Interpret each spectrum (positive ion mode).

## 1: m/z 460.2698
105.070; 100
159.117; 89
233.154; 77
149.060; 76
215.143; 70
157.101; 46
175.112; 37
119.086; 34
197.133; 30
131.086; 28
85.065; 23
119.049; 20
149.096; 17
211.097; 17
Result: Ion formula C26H38NO6+; adduct and structure open. Estimated probability 0.99. Retention 10.5 min.
Fragment ions: 233.154 C15H21O2+; 215.143 C15H19O+; 211.097 C11H15O4+; 197.133 C15H17+; 175.112 C12H15O+; 159.117 C12H15+; 157.101 C12H13+; 149.096 C10H13O+; 149.060 C9H9O2+; 131.086 C10H11+; 119.086 C9H11+; 119.049 C8H7O+; 105.070 C8H9+; 85.065 C5H9O+

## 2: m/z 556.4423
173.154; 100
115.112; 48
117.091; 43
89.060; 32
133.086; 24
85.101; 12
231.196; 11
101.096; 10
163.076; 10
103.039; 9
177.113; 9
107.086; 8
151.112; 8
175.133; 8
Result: C28H62NO9+; most likely C28H58O9 as [M+NH4]+. No structure assigned. Class: Organooxygen compounds. Estimated probability 0.98. Retention 10.7 min.
Fragment ions: 231.196 C13H27O3+; 177.113 C8H17O4+; 175.133 C9H19O3+; 173.154 C10H21O2+; 163.076 C10H11O2+; 151.112 C10H15O+; 133.086 C6H13O3+; 117.091 C6H13O2+; 115.112 C7H15O+; 107.086 C8H11+; 103.039 C4H7O3+; 101.096 C6H13O+; 89.060 C4H9O2+; 85.101 C6H13+

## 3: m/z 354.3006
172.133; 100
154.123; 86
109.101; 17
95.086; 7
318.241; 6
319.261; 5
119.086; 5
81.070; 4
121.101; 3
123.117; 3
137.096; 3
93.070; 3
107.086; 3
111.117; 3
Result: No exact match. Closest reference: GABA-C12:0, CCCCCCCCCCCC(=O)NCCCC(=O)O ([M+H]+ 286.2377), shifted by +68.0626 (+C5H8). Formula C21H39NO3, [M+H]+. The formula is firmer than the structure. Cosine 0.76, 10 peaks. Retention 10.7 min.
Fragment ions: 172.133 C9H18NO2+ (loss of C12H22O); 154.123 C9H16NO+; 137.096 C9H13O+; 123.117 C9H15+; 121.101 C9H13+; 109.101 C8H13+; 95.086 C7H11+; 81.070 C6H9+

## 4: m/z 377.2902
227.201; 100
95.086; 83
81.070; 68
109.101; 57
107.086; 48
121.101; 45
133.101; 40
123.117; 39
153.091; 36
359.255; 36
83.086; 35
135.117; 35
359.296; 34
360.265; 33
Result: Best ion formula, uncertain: C20H41O6+. Estimated probability 0.60. Retention 10.7 min.
Fragment ions: 227.201 C14H27O2+ (loss of C6H14O4); 153.091 C9H13O2+; 135.117 C10H15+; 133.101 C10H13+; 123.117 C9H15+; 121.101 C9H13+; 109.101 C8H13+; 107.086 C8H11+; 95.086 C7H11+; 83.086 C6H11+; 81.070 C6H9+

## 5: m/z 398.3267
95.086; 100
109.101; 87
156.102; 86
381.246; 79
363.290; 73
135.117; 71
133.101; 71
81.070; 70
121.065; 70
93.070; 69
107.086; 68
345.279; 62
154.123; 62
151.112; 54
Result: Ion formula C23H44NO4+; adduct and structure open. Estimated probability 0.94. Retention 10.8 min.
Fragment ions: 363.290 C23H39O3+ (loss of H2O + NH3); 345.279 C23H37O2+ (loss of 2 H2O + NH3); 156.102 C8H14NO2+; 154.123 C9H16NO+; 151.112 C10H15O+; 135.117 C10H15+; 133.101 C10H13+; 121.065 C8H9O+; 109.101 C8H13+; 107.086 C8H11+; 95.086 C7H11+; 93.070 C7H9+; 81.070 C6H9+

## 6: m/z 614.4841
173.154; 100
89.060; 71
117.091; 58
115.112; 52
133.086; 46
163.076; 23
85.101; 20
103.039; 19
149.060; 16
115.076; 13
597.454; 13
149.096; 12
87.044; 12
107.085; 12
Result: C31H68NO10+; most likely C31H64O10 as [M+NH4]+. No structure assigned. Class: Organooxygen compounds. Estimated probability 0.92. Retention 10.9 min.
Fragment ions: 173.154 C10H21O2+; 163.076 C10H11O2+; 149.096 C10H13O+; 149.060 C9H9O2+; 133.086 C6H13O3+; 117.091 C6H13O2+; 115.112 C7H15O+; 115.076 C6H11O2+; 107.085 C8H11+; 103.039 C4H7O3+; 89.060 C4H9O2+; 87.044 C4H7O2+; 85.101 C6H13+
Candidates for C31H64O10 [M+NH4]+, with the chance of each: CCCCOCC(C)OCC(C)OCC(C)OCC(C)OCC(C)OCC(C)OCC(C)OCC(C)OCC(C)O: 0.43; CCCCOC(C)COC(C)COC(C)COC(C)COC(C)COC(C)COC(C)COC(C)COC(C)CO: 0.14; other: 0.43

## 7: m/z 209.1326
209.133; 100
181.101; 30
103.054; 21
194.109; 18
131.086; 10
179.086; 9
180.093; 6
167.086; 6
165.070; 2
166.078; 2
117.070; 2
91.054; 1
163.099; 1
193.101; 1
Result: Ion formula C16H17+; adduct and structure open. Estimated probability 1.00. Retention 11.0 min.
Fragment ions: 209.133 C16H17+ (precursor); 194.109 C15H14+•; 181.101 C14H13+ (loss of C2H4); 180.093 C14H12+•; 179.086 C14H11+ (loss of C2H6); 167.086 C13H11+ (loss of C3H6); 165.070 C13H9+ (loss of C3H8); 131.086 C10H11+ (loss of C6H6); 117.070 C9H9+ (loss of C7H8); 103.054 C8H7+ (loss of C8H10)

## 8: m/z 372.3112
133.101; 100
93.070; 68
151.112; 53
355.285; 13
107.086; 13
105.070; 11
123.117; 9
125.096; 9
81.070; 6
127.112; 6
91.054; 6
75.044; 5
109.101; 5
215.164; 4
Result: C21H42NO4+; most likely C21H38O4 as [M+NH4]+. No structure assigned. Estimated probability 0.77. Retention 11.1 min.
Fragment ions: 355.285 C21H39O4+ (loss of NH3); 151.112 C10H15O+; 133.101 C10H13+; 127.112 C8H15O+; 125.096 C8H13O+; 123.117 C9H15+; 109.101 C8H13+; 107.086 C8H11+; 105.070 C8H9+; 93.070 C7H9+; 91.054 C7H7+; 81.070 C6H9+; 75.044 C3H7O2+

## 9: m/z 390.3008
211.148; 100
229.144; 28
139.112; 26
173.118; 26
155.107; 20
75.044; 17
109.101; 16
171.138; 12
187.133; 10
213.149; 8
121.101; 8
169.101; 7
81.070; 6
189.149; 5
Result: Best ion formula, uncertain: C24H40NO3+. Estimated probability 0.85. Retention 11.3 min.
Fragment ions: 213.149 C12H21O3+ (loss of C12H19N); 211.148 C16H19+ (loss of C8H21NO3); 189.149 C10H21O3+; 187.133 C10H19O3+; 173.118 C9H17O3+; 171.138 C10H19O2+; 169.101 C13H13+; 155.107 C9H15O2+; 139.112 C9H15O+; 121.101 C9H13+; 109.101 C8H13+; 81.070 C6H9+; 75.044 C3H7O2+

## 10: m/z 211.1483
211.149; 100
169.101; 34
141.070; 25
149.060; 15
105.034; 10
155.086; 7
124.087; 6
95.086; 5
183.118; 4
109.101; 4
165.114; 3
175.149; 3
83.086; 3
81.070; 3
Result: Ion formula C16H19+; adduct and structure open. Estimated probability 0.98. Retention 11.5 min.
Fragment ions: 211.149 C16H19+ (precursor); 183.118 C14H15+ (loss of C2H4); 169.101 C13H13+ (loss of C3H6); 155.086 C12H11+ (loss of C4H8); 141.070 C11H9+ (loss of C5H10); 109.101 C8H13+ (loss of C8H6); 95.086 C7H11+ (loss of C9H8); 83.086 C6H11+ (loss of C10H8); 81.070 C6H9+ (loss of C10H10)

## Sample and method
Instrument: Q Exactive
Run type: blank
Study: Moorea2021 Diel PearlJam Recharge
